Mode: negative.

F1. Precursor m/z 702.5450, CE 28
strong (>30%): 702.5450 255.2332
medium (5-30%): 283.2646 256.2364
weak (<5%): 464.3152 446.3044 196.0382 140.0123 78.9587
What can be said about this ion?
Composition C39H77NO7P-; not identified further. Likely class: Glycerophospholipids. (p = 0.99). tR 9.1 min.
Peaks:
- 702.5450 precursor
- 464.3152 C23H47NO6P-
- 283.2646 C18H35O2-
- 255.2332 C16H31O2-

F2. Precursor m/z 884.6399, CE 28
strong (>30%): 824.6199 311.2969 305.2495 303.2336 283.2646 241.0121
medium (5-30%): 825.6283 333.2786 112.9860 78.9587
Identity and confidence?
Level 3: PC 40:3 | C48H90NO8P | [M+HCOO]-. Only the total of carbons and double bonds is known. tR 9.1 min.
Peaks:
- 825.6283 C47H88NO8P-•
- 824.6199 C47H87NO8P-
- 311.2969 C20H39O2-
- 305.2495 C20H33O2-
- 303.2336 C20H31O2-
- 283.2646 C18H35O2-
- 241.0121 C6H10O8P-
- 78.9587 O3P-

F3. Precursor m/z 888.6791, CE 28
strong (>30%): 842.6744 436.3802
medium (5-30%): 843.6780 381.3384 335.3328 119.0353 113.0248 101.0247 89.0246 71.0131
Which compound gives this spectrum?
Composition C49H94NO12-; not identified further. (p = 0.92). tR 9.1 min.
Peaks:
- 842.6744 C48H92NO10-
- 436.3802 C27H50NO3-
- 381.3384 C24H45O3-
- 335.3328 C23H43O-
- 119.0353 C4H7O4-
- 113.0248 C5H5O3-
- 101.0247 C4H5O3-
- 89.0246 C3H5O3-
- 71.0131 C3H3O2-

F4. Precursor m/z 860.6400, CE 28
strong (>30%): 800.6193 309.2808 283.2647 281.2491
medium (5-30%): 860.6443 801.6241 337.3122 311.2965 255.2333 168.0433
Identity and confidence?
Lipid: PC 38:1 (C46H90NO8P, [M+HCOO]-). Sum composition; the individual chains are not resolved. tR 9.1 min.
Peaks:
- 860.6443 precursor
- 800.6193 C45H87NO8P-
- 337.3122 C22H41O2-
- 311.2965 C20H39O2-
- 309.2808 C20H37O2-
- 283.2647 C18H35O2-
- 281.2491 C18H33O2-
- 255.2333 C16H31O2-
- 168.0433 C4H11NO4P-

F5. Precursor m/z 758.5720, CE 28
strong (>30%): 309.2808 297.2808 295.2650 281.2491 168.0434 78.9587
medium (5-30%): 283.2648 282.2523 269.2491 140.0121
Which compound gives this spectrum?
PE 37:1, C42H82NO8P, [M-H]-; phosphatidylethanolamine by its class-specific fragments. Only the total of carbons and double bonds is known. tR 9.1 min.
Peaks:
- 309.2808 C20H37O2-
- 297.2808 C19H37O2-
- 295.2650 C19H35O2-
- 283.2648 C18H35O2-
- 281.2491 C18H33O2-
- 269.2491 C17H33O2-
- 168.0434 C4H11NO4P-
- 140.0121 C2H7NO4P-
- 78.9587 O3P-

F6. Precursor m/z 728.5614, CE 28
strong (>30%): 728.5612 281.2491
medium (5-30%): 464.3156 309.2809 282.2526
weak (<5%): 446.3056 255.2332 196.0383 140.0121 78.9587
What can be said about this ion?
C41H80NO7P, seen as [M-H]-: PE O-36:2. (ether phosphatidylethanolamine). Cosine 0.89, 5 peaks. tR 9.1 min.
Peaks:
- 728.5612 precursor
- 309.2809 C20H37O2-
- 281.2491 C18H33O2-

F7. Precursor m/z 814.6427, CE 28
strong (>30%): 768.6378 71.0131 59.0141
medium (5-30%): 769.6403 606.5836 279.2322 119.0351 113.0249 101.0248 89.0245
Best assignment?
Composition C46H88NO10-; not identified further. (p = 0.95). tR 9.2 min.
Peaks:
- 768.6378 C45H86NO8-
- 606.5836 C39H76NO3-
- 279.2322 C18H31O2-
- 119.0351 C4H7O4-
- 113.0249 C5H5O3-
- 101.0248 C4H5O3-
- 89.0245 C3H5O3-
- 71.0131 C3H3O2-
- 59.0141 C2H3O2-

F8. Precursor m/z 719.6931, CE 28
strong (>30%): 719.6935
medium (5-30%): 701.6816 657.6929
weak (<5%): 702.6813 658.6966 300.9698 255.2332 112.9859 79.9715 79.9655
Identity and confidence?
C47H91O4-; most likely C47H92O4 as [M-H]-. No structure assigned. Likely class: Fatty Acyls. (p = 0.95). tR 9.1 min.
Possible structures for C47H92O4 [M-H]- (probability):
- heptatetracontanedioic acid, O=C(O)CCCCCCCCCCCCCCCCCCCCCCCCCCCCCCCCCCCCCCCCCCCCCC(=O)O 0.14
- 2,2-bis(18-methylnonadecyl)heptanedioic acid, CC(C)CCCCCCCCCCCCCCCCCC(CCCCCCCCCCCCCCCCCC(C)C)(CCCCC(=O)O)C(=O)O 0.08
- none of these 0.78
Peaks:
- 719.6935 precursor
- 701.6816 C47H89O3-
- 657.6929 C46H89O-
- 255.2332 C16H31O2-

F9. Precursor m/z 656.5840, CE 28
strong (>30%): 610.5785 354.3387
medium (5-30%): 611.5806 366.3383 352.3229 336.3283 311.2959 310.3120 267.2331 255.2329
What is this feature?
Composition C39H78NO6-; not identified further. Likely class: Sphingolipids. (p = 1.00). tR 9.1 min.
Peaks:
- 610.5785 C38H76NO4-
- 366.3383 C23H44NO2-
- 354.3387 C22H44NO2-
- 352.3229 C22H42NO2-
- 336.3283 C22H42NO-
- 311.2959 C20H39O2-
- 310.3120 C20H40NO-
- 267.2331 C17H31O2-
- 255.2329 C16H31O2-

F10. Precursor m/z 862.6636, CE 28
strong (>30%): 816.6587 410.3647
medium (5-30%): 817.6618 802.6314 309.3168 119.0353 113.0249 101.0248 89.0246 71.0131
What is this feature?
Composition C47H92NO12-; not identified further. (p = 0.97). tR 9.1 min.
Peaks:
- 816.6587 C46H90NO10-
- 410.3647 C25H48NO3-
- 309.3168 C21H41O-
- 119.0353 C4H7O4-
- 113.0249 C5H5O3-
- 101.0248 C4H5O3-
- 89.0246 C3H5O3-
- 71.0131 C3H3O2-

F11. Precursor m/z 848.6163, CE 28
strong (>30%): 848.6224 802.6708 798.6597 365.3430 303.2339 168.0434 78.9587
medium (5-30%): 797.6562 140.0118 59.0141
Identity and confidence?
phosphatidylethanolamine; PE 20:4_24:1; C49H88NO8P; [M-H]-. tR 9.2 min.
Peaks:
- 848.6224 precursor
- 365.3430 C24H45O2-
- 303.2339 C20H31O2-
- 168.0434 C4H11NO4P-
- 140.0118 C2H7NO4P-
- 78.9587 O3P-
- 59.0141 C2H3O2-

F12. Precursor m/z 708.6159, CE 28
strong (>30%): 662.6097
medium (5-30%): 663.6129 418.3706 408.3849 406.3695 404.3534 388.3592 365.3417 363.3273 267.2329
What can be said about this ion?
Composition C43H82NO6-; not identified further. Likely class: Sphingolipids. (p = 0.99). tR 9.1 min.
Peaks:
- 662.6097 C42H80NO4-
- 418.3706 C27H48NO2-
- 408.3849 C26H50NO2-
- 406.3695 C26H48NO2-
- 404.3534 C26H46NO2-
- 388.3592 C26H46NO-
- 365.3417 C24H45O2-
- 363.3273 C24H43O2-
- 267.2329 C17H31O2-

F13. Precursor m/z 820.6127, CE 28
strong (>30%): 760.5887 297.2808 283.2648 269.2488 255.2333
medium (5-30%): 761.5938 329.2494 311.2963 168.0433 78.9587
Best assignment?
Level 3: PC 35:0 | C43H86NO8P | [M+HCOO]-. tR 9.1 min.
Peaks:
- 760.5887 C42H83NO8P-
- 329.2494 C22H33O2-
- 311.2963 C20H39O2-
- 297.2808 C19H37O2-
- 283.2648 C18H35O2-
- 269.2488 C17H33O2-
- 255.2333 C16H31O2-
- 168.0433 C4H11NO4P-
- 78.9587 O3P-

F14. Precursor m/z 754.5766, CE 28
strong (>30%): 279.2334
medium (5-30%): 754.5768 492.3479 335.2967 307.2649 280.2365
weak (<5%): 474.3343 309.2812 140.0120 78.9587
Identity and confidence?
C43H81NO7P-; most likely C43H82NO7P as [M-H]-. No structure assigned. Likely class: Glycerophospholipids. (p = 0.98). tR 9.2 min.
Peaks:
- 754.5768 precursor
- 492.3479 C25H51NO6P-
- 335.2967 C22H39O2-
- 307.2649 C20H35O2-
- 279.2334 C18H31O2-
- 140.0120 C2H7NO4P-
- 78.9587 O3P-

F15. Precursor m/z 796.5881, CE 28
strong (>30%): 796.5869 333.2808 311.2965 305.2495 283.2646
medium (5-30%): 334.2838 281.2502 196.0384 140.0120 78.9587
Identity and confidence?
PE 40:3, C45H84NO8P, [M-H]-; phosphatidylethanolamine by its class-specific fragments. tR 9.1 min.
Peaks:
- 796.5869 precursor
- 333.2808 C22H37O2-
- 311.2965 C20H39O2-
- 305.2495 C20H33O2-
- 283.2646 C18H35O2-
- 281.2502 C18H33O2-
- 196.0384 C5H11NO5P-
- 140.0120 C2H7NO4P-
- 78.9587 O3P-

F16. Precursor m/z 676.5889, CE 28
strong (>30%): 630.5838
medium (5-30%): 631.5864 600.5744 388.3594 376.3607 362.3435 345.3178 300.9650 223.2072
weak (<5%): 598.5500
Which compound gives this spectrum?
Composition C42H78NO5-; not identified further. Likely class: Sphingolipids. (p = 1.00). tR 9.1 min.
Peaks:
- 630.5838 C41H76NO3-
- 600.5744 C40H74NO2-
- 388.3594 C26H46NO-
- 376.3607 C25H46NO-
- 362.3435 C24H44NO-
- 345.3178 C24H41O-
- 223.2072 C15H27O-

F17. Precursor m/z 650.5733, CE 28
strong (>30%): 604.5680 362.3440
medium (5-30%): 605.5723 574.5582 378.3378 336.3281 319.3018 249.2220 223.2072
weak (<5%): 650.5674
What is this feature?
Composition C40H76NO5-; not identified further. Likely class: Sphingolipids. (p = 1.00). tR 9.1 min.
Peaks:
- 650.5674 precursor
- 604.5680 C39H74NO3-
- 574.5582 C38H72NO2-
- 378.3378 C24H44NO2-
- 362.3440 C24H44NO-
- 336.3281 C22H42NO-
- 319.3018 C22H39O-
- 249.2220 C17H29O-
- 223.2072 C15H27O-

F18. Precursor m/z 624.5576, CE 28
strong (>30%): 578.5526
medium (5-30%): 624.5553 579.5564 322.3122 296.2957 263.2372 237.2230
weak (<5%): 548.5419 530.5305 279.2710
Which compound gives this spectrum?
Composition C38H74NO5-; not identified further. Likely class: Sphingolipids. (p = 1.00). tR 9.1 min.
Peaks:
- 624.5553 precursor
- 578.5526 C37H72NO3-
- 548.5419 C36H70NO2-
- 322.3122 C21H40NO-
- 296.2957 C19H38NO-
- 237.2230 C16H29O-

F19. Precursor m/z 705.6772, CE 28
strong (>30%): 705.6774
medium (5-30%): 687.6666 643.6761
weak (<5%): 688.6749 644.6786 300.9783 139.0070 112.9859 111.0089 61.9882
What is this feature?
C46H89O4-; most likely C46H90O4 as [M-H]-. No structure assigned. Likely class: Fatty Acyls. (p = 0.93). tR 9.1 min.
Peaks:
- 705.6774 precursor
- 687.6666 C46H87O3-
- 643.6761 C45H87O-
- 111.0089 C5H3O3-

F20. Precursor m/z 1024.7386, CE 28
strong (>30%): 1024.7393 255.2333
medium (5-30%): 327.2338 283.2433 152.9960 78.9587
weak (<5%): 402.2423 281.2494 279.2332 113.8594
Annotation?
C61H103NO9P-; most likely C61H104NO9P as [M-H]-. No structure assigned. Likely class: Glycerophospholipids. (p = 0.97). tR 9.1 min.
Possible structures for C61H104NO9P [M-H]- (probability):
- CCC=CCC=CCC=CCC=CCC=CCC=CCCC(=O)OC(COC(=O)CCCCCCCCCCCCCCC)COP(=O)(O)OCCNC(=O)CCCCCCCC=CCC=CCCCCC 0.44
- CCC=CCC=CCC=CCC=CCC=CCC=CCCC(=O)OCC(COP(=O)(O)OCCNC(=O)CCCCCCCC=CCC=CCCCCC)OC(=O)CCCCCCCCCCCCCCC 0.21
- none of these 0.35
Peaks:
- 1024.7393 precursor
- 402.2423 C20H37NO5P-
- 327.2338 C22H31O2-
- 283.2433 C21H31-
- 281.2494 C18H33O2-
- 279.2332 C18H31O2-
- 255.2333 C16H31O2-
- 152.9960 C3H6O5P-
- 78.9587 O3P-

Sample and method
Source: Mus musculus
Instrument: Thermo Q Exactive HF hybrid Orbitrap
Material: liver
Medium: standard chow diet
Study: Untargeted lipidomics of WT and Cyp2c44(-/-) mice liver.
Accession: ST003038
